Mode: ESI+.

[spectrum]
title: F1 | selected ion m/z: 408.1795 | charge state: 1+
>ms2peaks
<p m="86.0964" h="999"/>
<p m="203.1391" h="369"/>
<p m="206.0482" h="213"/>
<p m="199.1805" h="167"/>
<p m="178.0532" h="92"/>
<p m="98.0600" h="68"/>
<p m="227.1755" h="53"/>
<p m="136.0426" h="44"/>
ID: Likely formula C16H29N3O7S ([M+H]+, ion C16H30N3O7S+). Likely class: Polypeptides. Estimated probability 0.99. Retention time: 9.2 min.
Peak formulas, by exact mass: m/z 86.0964 C5H12N+ | m/z 98.0600 C5H8NO+ | m/z 136.0426 C4H10NO2S+ | m/z 178.0532 C6H12NO3S+ | m/z 199.1805 C11H23N2O+ | m/z 203.1391 C9H19N2O3+ | m/z 206.0482 C7H12NO4S+ | m/z 227.1755 C12H23N2O2+ loss of C4H7NO5S

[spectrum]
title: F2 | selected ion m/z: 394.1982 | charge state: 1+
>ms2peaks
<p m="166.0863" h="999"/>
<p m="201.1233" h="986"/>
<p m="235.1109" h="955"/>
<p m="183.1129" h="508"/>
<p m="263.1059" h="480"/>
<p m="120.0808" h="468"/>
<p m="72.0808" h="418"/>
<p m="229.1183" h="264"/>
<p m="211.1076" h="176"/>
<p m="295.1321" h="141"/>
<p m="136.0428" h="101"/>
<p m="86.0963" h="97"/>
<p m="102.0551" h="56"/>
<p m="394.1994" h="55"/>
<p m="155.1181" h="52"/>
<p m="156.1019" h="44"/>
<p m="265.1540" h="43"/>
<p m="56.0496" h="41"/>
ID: [M+H]+ of C19H27N3O6. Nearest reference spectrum Glu-Val-Phe, CC(C)C(N=C(O)C(N)CCC(=O)O)C(O)=NC(Cc1ccccc1)C(=O)O; the fit is partial, so an isomer is as likely. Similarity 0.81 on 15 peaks. Retention time: 9.2 min.
Peak formulas, by exact mass: m/z 72.0808 C4H10N+ | m/z 102.0551 C4H8NO2+ | m/z 120.0808 C8H10N+ | m/z 155.1181 C8H15N2O+ | m/z 156.1019 C8H14NO2+ | m/z 166.0863 C9H12NO2+ | m/z 183.1129 C9H15N2O2+ | m/z 201.1233 C9H17N2O3+ loss of C10H11NO3 | m/z 211.1076 C10H15N2O3+ loss of C9H13NO3 | m/z 229.1183 C10H17N2O4+ loss of C9H11NO2 | m/z 265.1540 C14H21N2O3+ loss of C5H7NO3 | m/z 394.1994 C19H28N3O6+ (precursor)

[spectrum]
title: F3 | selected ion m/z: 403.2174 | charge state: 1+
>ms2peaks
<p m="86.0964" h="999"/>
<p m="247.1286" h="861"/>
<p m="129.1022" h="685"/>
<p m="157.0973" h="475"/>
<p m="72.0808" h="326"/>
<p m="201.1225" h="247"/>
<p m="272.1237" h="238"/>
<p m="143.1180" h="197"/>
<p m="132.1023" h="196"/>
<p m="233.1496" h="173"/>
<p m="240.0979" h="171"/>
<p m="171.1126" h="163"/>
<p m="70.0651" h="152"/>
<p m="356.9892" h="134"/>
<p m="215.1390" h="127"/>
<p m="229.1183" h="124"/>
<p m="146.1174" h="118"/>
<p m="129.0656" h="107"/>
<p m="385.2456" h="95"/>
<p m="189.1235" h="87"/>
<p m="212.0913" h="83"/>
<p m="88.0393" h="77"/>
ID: Likely formula C17H30N4O7 ([M+H]+, ion C17H31N4O7+). Estimated probability 0.91. Retention time: 9.1 min.
Peak formulas, by exact mass: m/z 70.0651 C4H8N+ | m/z 72.0808 C4H10N+ | m/z 86.0964 C5H12N+ | m/z 88.0393 C3H6NO2+ | m/z 129.0656 C5H9N2O2+ | m/z 129.1022 C6H13N2O+ | m/z 132.1023 C6H14NO2+ | m/z 143.1180 C7H15N2O+ | m/z 146.1174 C7H16NO2+ | m/z 157.0973 C7H13N2O2+ | m/z 171.1126 C8H15N2O2+ | m/z 189.1235 C8H17N2O3+ | m/z 201.1225 C9H17N2O3+ | m/z 212.0913 C10H14NO4+ loss of C7H17N3O3 | m/z 215.1390 C10H19N2O3+ loss of C7H12N2O4 | m/z 229.1183 C10H17N2O4+ loss of C7H14N2O3 | m/z 233.1496 C10H21N2O4+ loss of C7H10N2O3 | m/z 240.0979 C10H14N3O4+ loss of C7H17NO3 | m/z 247.1286 C10H19N2O5+ loss of C7H12N2O2 | m/z 272.1237 C11H18N3O5+ loss of C6H13NO2

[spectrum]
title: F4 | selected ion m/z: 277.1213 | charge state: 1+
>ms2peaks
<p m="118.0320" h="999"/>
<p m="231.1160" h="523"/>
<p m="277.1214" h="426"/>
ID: Likely formula C11H20N2O4S ([M+H]+, ion C11H21N2O4S+). Likely class: Carboxylic acids and derivatives. Estimated probability 0.96. Retention time: 9.1 min.
Peak formulas, by exact mass: m/z 118.0320 C4H8NOS+ loss of C7H13NO3 | m/z 231.1160 C10H19N2O2S+ loss of CH2O2 | m/z 277.1214 C11H21N2O4S+ (precursor)

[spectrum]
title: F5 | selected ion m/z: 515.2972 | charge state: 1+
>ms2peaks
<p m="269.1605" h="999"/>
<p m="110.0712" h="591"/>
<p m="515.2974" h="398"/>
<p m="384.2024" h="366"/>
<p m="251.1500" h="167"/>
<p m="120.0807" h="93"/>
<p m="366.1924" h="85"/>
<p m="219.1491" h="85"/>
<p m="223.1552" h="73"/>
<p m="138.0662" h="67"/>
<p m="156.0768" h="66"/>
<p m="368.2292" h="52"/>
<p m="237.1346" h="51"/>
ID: Likely formula C26H38N6O5 ([M+H]+, ion C26H39N6O5+). Estimated probability 1.00. Retention time: 9.2 min.
Peak formulas, by exact mass: m/z 110.0712 C5H8N3+ | m/z 120.0807 C8H10N+ | m/z 138.0662 C6H8N3O+ | m/z 156.0768 C6H10N3O2+ | m/z 219.1491 C13H19N2O+ | m/z 223.1552 C11H19N4O+ | m/z 237.1346 C11H17N4O2+ | m/z 251.1500 C12H19N4O2+ | m/z 269.1605 C12H21N4O3+ | m/z 366.1924 C20H24N5O2+ loss of C6H15NO3 | m/z 368.2292 C17H30N5O4+ loss of C9H9NO | m/z 384.2024 C20H26N5O3+ loss of C6H13NO2 | m/z 515.2974 C26H39N6O5+ (precursor)
Possible structures for C26H38N6O5 [M+H]+ (probability): 10% CCC(C)C(NC(=O)C(Cc1cnc[nH]1)NC(=O)C(NC(=O)C(N)Cc1ccccc1)C(C)C)C(=O)O (in silico) | 10% CC(C)CC(NC(=O)C(Cc1cnc[nH]1)NC(=O)C(NC(=O)C(N)Cc1ccccc1)C(C)C)C(=O)O (in silico) | 80% something else

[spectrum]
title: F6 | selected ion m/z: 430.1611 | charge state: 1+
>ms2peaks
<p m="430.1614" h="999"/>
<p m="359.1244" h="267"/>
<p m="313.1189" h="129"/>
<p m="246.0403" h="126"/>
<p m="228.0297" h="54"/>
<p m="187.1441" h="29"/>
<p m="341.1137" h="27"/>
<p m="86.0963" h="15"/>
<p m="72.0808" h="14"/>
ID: Likely formula C16H29N3O7S ([M+Na]+, ion C16H29N3NaO7S+). This ion alone may not settle the call. Estimated probability 0.93. Retention time: 9.2 min.
Peak formulas, by exact mass: m/z 72.0808 C4H10N+ | m/z 86.0963 C5H12N+ | m/z 187.1441 C9H19N2O2+ | m/z 246.0403 C7H13NNaO5S+ loss of C9H16N2O2 | m/z 313.1189 C12H22N2NaO4S+ loss of C4H7NO3 | m/z 341.1137 C13H22N2NaO5S+ loss of C3H7NO2 | m/z 359.1244 C13H24N2NaO6S+ loss of C3H5NO | m/z 430.1614 C16H29N3NaO7S+ (precursor)

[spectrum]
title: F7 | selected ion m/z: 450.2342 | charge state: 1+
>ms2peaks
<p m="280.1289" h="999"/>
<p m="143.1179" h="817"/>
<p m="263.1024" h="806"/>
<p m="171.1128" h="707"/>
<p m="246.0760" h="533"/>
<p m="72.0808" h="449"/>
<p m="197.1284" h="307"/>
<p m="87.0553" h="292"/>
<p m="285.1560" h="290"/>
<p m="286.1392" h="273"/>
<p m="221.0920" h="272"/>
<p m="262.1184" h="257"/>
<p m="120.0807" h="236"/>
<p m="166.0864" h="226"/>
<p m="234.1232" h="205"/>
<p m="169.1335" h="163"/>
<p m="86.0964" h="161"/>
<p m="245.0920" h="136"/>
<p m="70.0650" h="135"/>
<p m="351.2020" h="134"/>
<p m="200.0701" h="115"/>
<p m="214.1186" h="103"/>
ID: Likely formula C21H31N5O6 ([M+H]+, ion C21H32N5O6+). Likely class: Polypeptides. Estimated probability 0.98. Retention time: 9.2 min.
Peak formulas, by exact mass: m/z 70.0650 C4H8N+ | m/z 72.0808 C4H10N+ | m/z 86.0964 C5H12N+ | m/z 87.0553 C3H7N2O+ | m/z 120.0807 C8H10N+ | m/z 143.1179 C7H15N2O+ | m/z 166.0864 C9H12NO2+ | m/z 169.1335 C9H17N2O+ | m/z 171.1128 C8H15N2O2+ | m/z 197.1284 C10H17N2O2+ | m/z 200.0701 C12H10NO2+ | m/z 214.1186 C9H16N3O3+ | m/z 221.0920 C11H13N2O3+ | m/z 234.1232 C12H16N3O2+ | m/z 245.0920 C13H13N2O3+ | m/z 246.0760 C13H12NO4+ | m/z 262.1184 C13H16N3O3+ loss of C8H16N2O3 | m/z 263.1024 C13H15N2O4+ loss of C8H17N3O2 | m/z 280.1289 C13H18N3O4+ loss of C8H14N2O2 | m/z 285.1560 C12H21N4O4+ loss of C9H11NO2 | m/z 286.1392 C12H20N3O5+ loss of C9H12N2O | m/z 351.2020 C17H27N4O4+ loss of C4H5NO2
Possible structures for C21H31N5O6 [M+H]+ (probability): 19% CC(N)C(=O)NC(C(=O)NC(CC(N)=O)C(=O)NC(Cc1ccccc1)C(=O)O)C(C)C (in silico) | 81% something else

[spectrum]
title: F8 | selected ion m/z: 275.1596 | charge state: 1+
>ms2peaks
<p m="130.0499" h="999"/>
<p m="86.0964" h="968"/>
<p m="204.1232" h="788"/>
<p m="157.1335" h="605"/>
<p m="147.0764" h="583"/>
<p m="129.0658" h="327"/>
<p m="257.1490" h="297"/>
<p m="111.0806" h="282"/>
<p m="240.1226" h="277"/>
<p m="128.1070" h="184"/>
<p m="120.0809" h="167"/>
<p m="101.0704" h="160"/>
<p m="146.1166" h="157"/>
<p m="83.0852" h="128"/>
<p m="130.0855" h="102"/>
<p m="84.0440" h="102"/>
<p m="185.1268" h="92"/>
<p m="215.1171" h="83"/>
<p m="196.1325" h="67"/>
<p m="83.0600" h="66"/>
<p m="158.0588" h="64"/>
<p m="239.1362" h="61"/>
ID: Likely formula C12H22N2O5 ([M+H]+, ion C12H23N2O5+). Likely class: Carboxylic acids and derivatives. Estimated probability 0.99. Retention time: 8.9 min.
Peak formulas, by exact mass: m/z 83.0600 C4H7N2+ loss of C8H16O5 | m/z 83.0852 C6H11+ loss of C6H12N2O5 | m/z 84.0440 C4H6NO+ loss of C8H17NO4 | m/z 86.0964 C5H12N+ loss of C7H11NO5 | m/z 101.0704 C4H9N2O+ loss of C8H14O4 | m/z 111.0806 C7H11O+ loss of C5H12N2O4 | m/z 120.0809 C8H10N+ loss of C4H13NO5 | m/z 128.1070 C7H14NO+ loss of C5H9NO4 | m/z 129.0658 C5H9N2O2+ loss of C7H14O3 | m/z 130.0499 C5H8NO3+ loss of C7H15NO2 | m/z 130.0855 C6H12NO2+ loss of C6H11NO3 | m/z 146.1166 C7H16NO2+ loss of C5H7NO3 | m/z 147.0764 C5H11N2O3+ loss of C7H12O2 | m/z 157.1335 C8H17N2O+ loss of C4H6O4 | m/z 196.1325 C11H18NO2+ loss of CH5NO3 | m/z 204.1232 C9H18NO4+ loss of C3H5NO | m/z 240.1226 C12H18NO4+ loss of H2O + NH3 | m/z 257.1490 C12H21N2O4+ loss of H2O
Possible structures for C12H22N2O5 [M+H]+ (probability): 18% N(2)-(3-hydroxy-3-methylhexanoyl)-glutamine, CCCC(C)(O)CC(=O)NC(CCC(N)=O)C(=O)O | 14% 5-amino-2-(3-hydroxyheptanoylamino)-5-oxopentanoic acid, CCCCC(O)CC(=O)NC(CCC(N)=O)C(=O)O (in silico) | 68% something else

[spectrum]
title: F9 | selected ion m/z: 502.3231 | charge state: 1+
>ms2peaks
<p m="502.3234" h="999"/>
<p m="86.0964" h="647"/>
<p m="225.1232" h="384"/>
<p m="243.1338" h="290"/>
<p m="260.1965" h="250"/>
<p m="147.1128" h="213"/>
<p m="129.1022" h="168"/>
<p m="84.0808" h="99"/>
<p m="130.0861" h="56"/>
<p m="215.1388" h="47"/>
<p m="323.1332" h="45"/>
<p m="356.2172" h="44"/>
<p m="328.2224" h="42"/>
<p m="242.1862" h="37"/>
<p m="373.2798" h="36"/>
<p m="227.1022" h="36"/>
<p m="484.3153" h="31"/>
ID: Likely formula C23H43N5O7 ([M+H]+, ion C23H44N5O7+). Estimated probability 0.95. Retention time: 9.3 min.
Peak formulas, by exact mass: m/z 84.0808 C5H10N+ | m/z 86.0964 C5H12N+ | m/z 129.1022 C6H13N2O+ | m/z 130.0861 C6H12NO2+ | m/z 147.1128 C6H15N2O2+ | m/z 215.1388 C10H19N2O3+ | m/z 225.1232 C11H17N2O3+ | m/z 227.1022 C10H15N2O4+ | m/z 242.1862 C12H24N3O2+ | m/z 243.1338 C11H19N2O4+ | m/z 260.1965 C12H26N3O3+ | m/z 328.2224 C16H30N3O4+ loss of C7H14N2O3 | m/z 356.2172 C17H30N3O5+ loss of C6H14N2O2 | m/z 373.2798 C18H37N4O4+ loss of C5H7NO3 | m/z 502.3234 C23H44N5O7+ (precursor)

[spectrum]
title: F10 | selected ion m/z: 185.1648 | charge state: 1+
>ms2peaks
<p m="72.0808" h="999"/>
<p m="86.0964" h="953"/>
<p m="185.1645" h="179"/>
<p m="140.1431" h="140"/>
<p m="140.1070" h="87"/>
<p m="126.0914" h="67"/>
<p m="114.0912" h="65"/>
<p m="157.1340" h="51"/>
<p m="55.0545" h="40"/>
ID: The ion is C10H21N2O+. Estimated probability 1.00. Retention time: 9.3 min.
Peak formulas, by exact mass: m/z 55.0545 C4H7+ loss of C6H14N2O | m/z 72.0808 C4H10N+ loss of C6H11NO | m/z 86.0964 C5H12N+ loss of C5H9NO | m/z 114.0912 C6H12NO+ loss of C4H9N | m/z 126.0914 C7H12NO+ loss of C3H9N | m/z 140.1070 C8H14NO+ loss of C2H7N | m/z 140.1431 C9H18N+ loss of CH3NO | m/z 157.1340 C8H17N2O+ loss of C2H4 | m/z 185.1645 C10H21N2O+ (precursor)

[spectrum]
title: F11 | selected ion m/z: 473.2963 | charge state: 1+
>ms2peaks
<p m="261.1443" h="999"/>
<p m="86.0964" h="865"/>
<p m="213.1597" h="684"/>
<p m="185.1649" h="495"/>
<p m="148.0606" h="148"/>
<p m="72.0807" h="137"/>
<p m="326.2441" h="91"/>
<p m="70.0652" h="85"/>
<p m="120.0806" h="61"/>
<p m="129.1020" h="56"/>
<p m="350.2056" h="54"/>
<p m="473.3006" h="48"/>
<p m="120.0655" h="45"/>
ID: Likely formula C22H40N4O7 ([M+H]+, ion C22H41N4O7+). Estimated probability 0.96. Retention time: 9.3 min.
Peak formulas, by exact mass: m/z 70.0652 C4H8N+ | m/z 72.0807 C4H10N+ | m/z 86.0964 C5H12N+ | m/z 120.0655 C4H10NO3+ | m/z 120.0806 C8H10N+ | m/z 129.1020 C6H13N2O+ | m/z 148.0606 C5H10NO4+ | m/z 185.1649 C10H21N2O+ | m/z 213.1597 C11H21N2O2+ | m/z 261.1443 C11H21N2O5+ | m/z 326.2441 C17H32N3O3+ loss of C5H9NO4 | m/z 473.3006 C22H41N4O7+ (precursor)

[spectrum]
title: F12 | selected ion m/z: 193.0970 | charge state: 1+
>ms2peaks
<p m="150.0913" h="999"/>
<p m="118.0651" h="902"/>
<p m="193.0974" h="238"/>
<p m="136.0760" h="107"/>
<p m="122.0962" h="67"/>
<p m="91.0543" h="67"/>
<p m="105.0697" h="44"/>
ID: The ion is C10H13N2O2+. Estimated probability 0.99. Retention time: 9.0 min.
Peak formulas, by exact mass: m/z 91.0543 C7H7+ loss of C3H6N2O2 | m/z 105.0697 C8H9+ loss of C2H4N2O2 | m/z 118.0651 C8H8N+ loss of C2H5NO2 | m/z 122.0962 C8H12N+ loss of C2HNO2 | m/z 136.0760 C8H10NO+ loss of C2H3NO | m/z 150.0913 C9H12NO+ loss of HNCO | m/z 193.0974 C10H13N2O2+ (precursor)
Possible structures for C10H12N2O2 [M+H]+ (probability): 11% COC1NC(=O)NC1c1ccccc1 (in silico) | 89% something else

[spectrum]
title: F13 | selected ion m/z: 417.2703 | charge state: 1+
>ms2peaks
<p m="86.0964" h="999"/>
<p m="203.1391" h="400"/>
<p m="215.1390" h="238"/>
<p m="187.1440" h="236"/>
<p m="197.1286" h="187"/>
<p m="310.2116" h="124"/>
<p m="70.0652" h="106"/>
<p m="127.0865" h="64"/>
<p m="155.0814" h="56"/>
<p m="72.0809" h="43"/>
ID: Likely formula C19H36N4O6 ([M+H]+, ion C19H37N4O6+). Estimated probability 0.97. Retention time: 9.1 min.
Peak formulas, by exact mass: m/z 70.0652 C4H8N+ | m/z 72.0809 C4H10N+ | m/z 86.0964 C5H12N+ | m/z 127.0865 C6H11N2O+ | m/z 155.0814 C7H11N2O2+ | m/z 187.1440 C9H19N2O2+ | m/z 197.1286 C10H17N2O2+ | m/z 203.1391 C9H19N2O3+ | m/z 215.1390 C10H19N2O3+ | m/z 310.2116 C16H28N3O3+ loss of C3H9NO3

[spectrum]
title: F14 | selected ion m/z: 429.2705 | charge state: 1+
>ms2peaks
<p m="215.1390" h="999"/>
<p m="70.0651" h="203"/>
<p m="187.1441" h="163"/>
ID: The ion is C20H37N4O6+. Estimated probability 0.93. Retention time: 9.1 min.
Peak formulas, by exact mass: m/z 70.0651 C4H8N+ | m/z 187.1441 C9H19N2O2+ | m/z 215.1390 C10H19N2O3+

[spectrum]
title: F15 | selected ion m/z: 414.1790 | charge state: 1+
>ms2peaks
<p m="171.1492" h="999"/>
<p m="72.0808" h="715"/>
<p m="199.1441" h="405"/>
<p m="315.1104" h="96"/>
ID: Likely formula C19H28ClN3O5 ([M+H]+, ion C19H29ClN3O5+). Likely class: Polypeptides. Estimated probability 0.96. Retention time: 9.2 min.
Peak formulas, by exact mass: m/z 72.0808 C4H10N+ | m/z 171.1492 C9H19N2O+ | m/z 199.1441 C10H19N2O2+ | m/z 315.1104 C14H20ClN2O4+ loss of C5H9NO
Possible structures for C19H28ClN3O5 [M+H]+ (probability): 20% CC(C)C(N)C(=O)NC(C(=O)NC(Cc1ccc(O)c(Cl)c1)C(=O)O)C(C)C (in silico) | 80% something else

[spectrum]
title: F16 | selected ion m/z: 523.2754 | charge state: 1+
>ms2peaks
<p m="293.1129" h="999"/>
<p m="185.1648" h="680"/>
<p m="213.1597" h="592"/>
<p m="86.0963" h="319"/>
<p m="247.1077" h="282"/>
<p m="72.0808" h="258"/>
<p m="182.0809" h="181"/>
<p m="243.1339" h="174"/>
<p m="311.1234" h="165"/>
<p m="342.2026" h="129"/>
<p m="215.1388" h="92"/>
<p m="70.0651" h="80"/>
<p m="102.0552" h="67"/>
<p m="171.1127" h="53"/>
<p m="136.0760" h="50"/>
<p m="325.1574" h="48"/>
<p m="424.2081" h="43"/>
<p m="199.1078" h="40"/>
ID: Likely formula C25H38N4O8 ([M+H]+, ion C25H39N4O8+). Estimated probability 0.96. Retention time: 9.1 min.
Peak formulas, by exact mass: m/z 70.0651 C4H8N+ | m/z 72.0808 C4H10N+ | m/z 86.0963 C5H12N+ | m/z 102.0552 C4H8NO2+ | m/z 136.0760 C8H10NO+ | m/z 171.1127 C8H15N2O2+ | m/z 182.0809 C9H12NO3+ | m/z 185.1648 C10H21N2O+ | m/z 199.1078 C9H15N2O3+ | m/z 213.1597 C11H21N2O2+ | m/z 215.1388 C10H19N2O3+ | m/z 243.1339 C11H19N2O4+ | m/z 247.1077 C13H15N2O3+ | m/z 293.1129 C14H17N2O5+ | m/z 311.1234 C14H19N2O6+ | m/z 342.2026 C16H28N3O5+ loss of C9H11NO3 | m/z 424.2081 C20H30N3O7+ loss of C5H9NO
Possible structures for C25H38N4O8 [M+H]+ (probability): 15% CC(C)CC(NC(=O)C(N)C(C)C)C(=O)NC(CCC(=O)O)C(=O)NC(Cc1ccc(O)cc1)C(=O)O (in silico) | 85% something else

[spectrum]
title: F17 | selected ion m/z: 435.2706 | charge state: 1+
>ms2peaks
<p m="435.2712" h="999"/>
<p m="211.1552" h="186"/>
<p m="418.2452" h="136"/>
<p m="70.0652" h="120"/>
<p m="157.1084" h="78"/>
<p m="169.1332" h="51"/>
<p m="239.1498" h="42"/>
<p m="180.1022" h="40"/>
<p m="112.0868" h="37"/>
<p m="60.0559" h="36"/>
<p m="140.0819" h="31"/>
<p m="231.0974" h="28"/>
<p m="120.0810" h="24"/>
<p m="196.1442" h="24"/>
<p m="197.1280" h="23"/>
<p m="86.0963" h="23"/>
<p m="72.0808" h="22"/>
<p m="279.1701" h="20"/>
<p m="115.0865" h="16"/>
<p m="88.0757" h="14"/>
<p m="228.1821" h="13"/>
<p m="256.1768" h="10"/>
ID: Likely formula C21H34N6O4 ([M+H]+, ion C21H35N6O4+). Estimated probability 0.99. Retention time: 9.0 min.
Peak formulas, by exact mass: m/z 70.0652 C4H8N+ | m/z 72.0808 C4H10N+ | m/z 86.0963 C5H12N+ | m/z 88.0757 C4H10NO+ | m/z 112.0868 C5H10N3+ | m/z 115.0865 C5H11N2O+ | m/z 120.0810 C8H10N+ | m/z 140.0819 C6H10N3O+ | m/z 157.1084 C6H13N4O+ | m/z 169.1332 C9H17N2O+ | m/z 180.1022 C10H14NO2+ | m/z 196.1442 C10H18N3O+ | m/z 197.1280 C10H17N2O2+ | m/z 211.1552 C10H19N4O+ | m/z 228.1821 C10H22N5O+ | m/z 239.1498 C11H19N4O2+ loss of C10H16N2O2 | m/z 256.1768 C11H22N5O2+ loss of C10H13NO2 | m/z 279.1701 C15H23N2O3+ loss of C6H12N4O | m/z 418.2452 C21H32N5O4+ loss of NH3 | m/z 435.2712 C21H35N6O4+ (precursor)
Possible structures for C21H34N6O4 [M+H]+ (probability): 14% COC(=O)C(Cc1ccccc1)NC(=O)C(NC(=O)C(N)CCCN=C(N)N)C(C)C (in silico) | 86% something else

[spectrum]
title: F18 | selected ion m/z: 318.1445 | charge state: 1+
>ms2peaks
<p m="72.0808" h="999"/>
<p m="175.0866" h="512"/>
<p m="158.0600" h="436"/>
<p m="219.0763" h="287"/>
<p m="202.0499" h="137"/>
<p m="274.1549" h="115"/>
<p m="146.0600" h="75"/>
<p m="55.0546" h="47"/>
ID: The ion is C16H20N3O4+. Estimated probability 1.00. Retention time: 9.2 min.
Peak formulas, by exact mass: m/z 55.0546 C4H7+ | m/z 72.0808 C4H10N+ | m/z 146.0600 C9H8NO+ loss of C7H12N2O3 | m/z 158.0600 C10H8NO+ loss of C6H12N2O3 | m/z 175.0866 C10H11N2O+ loss of C6H9NO3 | m/z 202.0499 C11H8NO3+ loss of C5H12N2O | m/z 219.0763 C11H11N2O3+ loss of C5H9NO | m/z 274.1549 C15H20N3O2+ loss of CO2

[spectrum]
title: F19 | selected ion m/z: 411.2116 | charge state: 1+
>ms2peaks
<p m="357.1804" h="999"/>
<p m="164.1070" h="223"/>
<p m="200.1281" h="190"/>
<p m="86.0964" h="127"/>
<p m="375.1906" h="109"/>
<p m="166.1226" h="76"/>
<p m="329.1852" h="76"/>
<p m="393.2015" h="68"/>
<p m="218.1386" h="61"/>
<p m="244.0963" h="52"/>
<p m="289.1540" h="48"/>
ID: Likely formula C20H30N2O7 ([M+H]+, ion C20H31N2O7+). Estimated probability 0.96. Retention time: 9.3 min.
Peak formulas, by exact mass: m/z 86.0964 C5H12N+ | m/z 164.1070 C10H14NO+ | m/z 166.1226 C10H16NO+ | m/z 200.1281 C10H18NO3+ | m/z 218.1386 C10H20NO4+ loss of C10H11NO3 | m/z 289.1540 C16H21N2O3+ loss of C4H10O4 | m/z 329.1852 C19H25N2O3+ loss of CH6O4 | m/z 357.1804 C20H25N2O4+ loss of 3 H2O | m/z 375.1906 C20H27N2O5+ loss of 2 H2O | m/z 393.2015 C20H29N2O6+ loss of H2O

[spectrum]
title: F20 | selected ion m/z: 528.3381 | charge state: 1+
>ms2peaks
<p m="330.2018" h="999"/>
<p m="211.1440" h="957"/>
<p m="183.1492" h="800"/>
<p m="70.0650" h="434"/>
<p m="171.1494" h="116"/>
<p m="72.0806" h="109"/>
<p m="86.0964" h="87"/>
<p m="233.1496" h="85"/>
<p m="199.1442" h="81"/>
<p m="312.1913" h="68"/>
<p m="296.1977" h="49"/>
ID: Likely formula C25H45N5O7 ([M+H]+, ion C25H46N5O7+). Estimated probability 0.98. Retention time: 9.0 min.
Peak formulas, by exact mass: m/z 70.0650 C4H8N+ | m/z 72.0806 C4H10N+ | m/z 86.0964 C5H12N+ | m/z 171.1494 C9H19N2O+ | m/z 183.1492 C10H19N2O+ | m/z 199.1442 C10H19N2O2+ | m/z 211.1440 C11H19N2O2+ | m/z 233.1496 C10H21N2O4+ | m/z 296.1977 C15H26N3O3+ | m/z 312.1913 C15H26N3O4+ | m/z 330.2018 C15H28N3O5+ loss of C10H18N2O2

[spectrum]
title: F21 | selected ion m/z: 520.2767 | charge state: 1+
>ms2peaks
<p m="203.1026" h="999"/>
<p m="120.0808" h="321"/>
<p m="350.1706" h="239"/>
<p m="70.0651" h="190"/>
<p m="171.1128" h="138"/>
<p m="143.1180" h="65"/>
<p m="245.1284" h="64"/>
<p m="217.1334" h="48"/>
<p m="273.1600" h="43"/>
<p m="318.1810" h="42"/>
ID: Likely formula C25H37N5O7 ([M+H]+, ion C25H38N5O7+). Likely class: Polypeptides. Estimated probability 0.99. Retention time: 9.2 min.
Peak formulas, by exact mass: m/z 70.0651 C4H8N+ | m/z 120.0808 C8H10N+ | m/z 143.1180 C7H15N2O+ | m/z 171.1128 C8H15N2O2+ | m/z 203.1026 C8H15N2O4+ | m/z 217.1334 C13H17N2O+ | m/z 245.1284 C14H17N2O2+ | m/z 273.1600 C16H21N2O2+ | m/z 318.1810 C17H24N3O3+ | m/z 350.1706 C17H24N3O5+ loss of C8H14N2O2
Possible structures for C25H37N5O7 [M+H]+ (probability): 14% CC(N)C(=O)NC(C(=O)NC(Cc1ccccc1)C(=O)N1CCCC1C(=O)NC(CO)C(=O)O)C(C)C (in silico) | 86% something else

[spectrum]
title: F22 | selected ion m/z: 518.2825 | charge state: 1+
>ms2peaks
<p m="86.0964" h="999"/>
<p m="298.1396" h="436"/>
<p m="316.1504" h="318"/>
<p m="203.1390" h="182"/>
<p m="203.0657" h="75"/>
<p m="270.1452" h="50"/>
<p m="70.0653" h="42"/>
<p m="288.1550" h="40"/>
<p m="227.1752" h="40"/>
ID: Likely formula C22H39N5O9 ([M+H]+, ion C22H40N5O9+). Estimated probability 0.98. Retention time: 9.1 min.
Peak formulas, by exact mass: m/z 70.0653 C4H8N+ | m/z 86.0964 C5H12N+ | m/z 203.0657 C7H11N2O5+ | m/z 203.1390 C9H19N2O3+ | m/z 227.1752 C12H23N2O2+ | m/z 270.1452 C12H20N3O4+ | m/z 288.1550 C12H22N3O5+ | m/z 298.1396 C13H20N3O5+ | m/z 316.1504 C13H22N3O6+

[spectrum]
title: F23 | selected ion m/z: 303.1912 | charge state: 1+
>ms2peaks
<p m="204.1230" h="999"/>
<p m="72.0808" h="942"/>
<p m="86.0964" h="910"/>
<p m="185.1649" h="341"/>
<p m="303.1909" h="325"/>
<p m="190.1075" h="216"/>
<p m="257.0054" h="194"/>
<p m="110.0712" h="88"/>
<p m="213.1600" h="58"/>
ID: Level 3: related to the [M+H]+ ion of H-Leu-Ile-OH, CCC(C)C(NC(=O)C(N)CC(C)C)C(=O)O, with +C2H2O2 (+58.0055 Da). Likely C14H26N2O5, observed as [M+H]+. Treat the relationship as a lead only. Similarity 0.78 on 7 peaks. Retention time: 9.3 min.
Peak formulas, by exact mass: m/z 72.0808 C4H10N+ | m/z 86.0964 C5H12N+ | m/z 185.1649 C10H21N2O+ loss of C4H6O4 | m/z 190.1075 C8H16NO4+ loss of C6H11NO | m/z 204.1230 C9H18NO4+ loss of C5H9NO | m/z 303.1909 C14H27N2O5+ (precursor)

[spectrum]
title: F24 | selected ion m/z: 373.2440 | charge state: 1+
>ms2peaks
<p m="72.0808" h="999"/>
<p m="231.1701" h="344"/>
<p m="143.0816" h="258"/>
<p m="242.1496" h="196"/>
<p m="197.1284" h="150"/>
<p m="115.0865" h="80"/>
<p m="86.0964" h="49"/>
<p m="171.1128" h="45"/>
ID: Likely formula C17H32N4O5 ([M+H]+, ion C17H33N4O5+). Likely class: Polypeptides. Estimated probability 0.97. Retention time: 9.0 min.
Peak formulas, by exact mass: m/z 72.0808 C4H10N+ | m/z 86.0964 C5H12N+ | m/z 115.0865 C5H11N2O+ | m/z 143.0816 C6H11N2O2+ | m/z 171.1128 C8H15N2O2+ | m/z 197.1284 C10H17N2O2+ loss of C7H16N2O3 | m/z 231.1701 C11H23N2O3+ loss of C6H10N2O2 | m/z 242.1496 C11H20N3O3+ loss of C6H13NO2

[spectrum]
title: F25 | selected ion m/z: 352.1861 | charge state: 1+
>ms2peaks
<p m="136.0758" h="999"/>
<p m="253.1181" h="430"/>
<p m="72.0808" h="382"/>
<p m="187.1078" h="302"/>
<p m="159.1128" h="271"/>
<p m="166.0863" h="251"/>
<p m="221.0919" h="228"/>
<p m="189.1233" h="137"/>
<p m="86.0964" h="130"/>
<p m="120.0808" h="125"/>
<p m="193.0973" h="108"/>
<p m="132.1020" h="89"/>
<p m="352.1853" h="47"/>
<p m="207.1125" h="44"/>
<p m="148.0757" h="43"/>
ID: The ion is C17H26N3O5+. Estimated probability 1.00. Retention time: 9.1 min.
Peak formulas, by exact mass: m/z 72.0808 C4H10N+ | m/z 86.0964 C5H12N+ | m/z 120.0808 C8H10N+ | m/z 132.1020 C6H14NO2+ | m/z 136.0758 C8H10NO+ | m/z 148.0757 C9H10NO+ | m/z 159.1128 C7H15N2O2+ loss of C10H11NO3 | m/z 166.0863 C9H12NO2+ loss of C8H14N2O3 | m/z 187.1078 C8H15N2O3+ loss of C9H11NO2 | m/z 189.1233 C8H17N2O3+ loss of C9H9NO2 | m/z 193.0973 C10H13N2O2+ loss of C7H13NO3 | m/z 207.1125 C11H15N2O2+ loss of C6H11NO3 | m/z 221.0919 C11H13N2O3+ loss of C6H13NO2 | m/z 253.1181 C12H17N2O4+ loss of C5H9NO | m/z 352.1853 C17H26N3O5+ (precursor)

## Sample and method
Species: Homo sapiens
Material: vaginal fluid
Method: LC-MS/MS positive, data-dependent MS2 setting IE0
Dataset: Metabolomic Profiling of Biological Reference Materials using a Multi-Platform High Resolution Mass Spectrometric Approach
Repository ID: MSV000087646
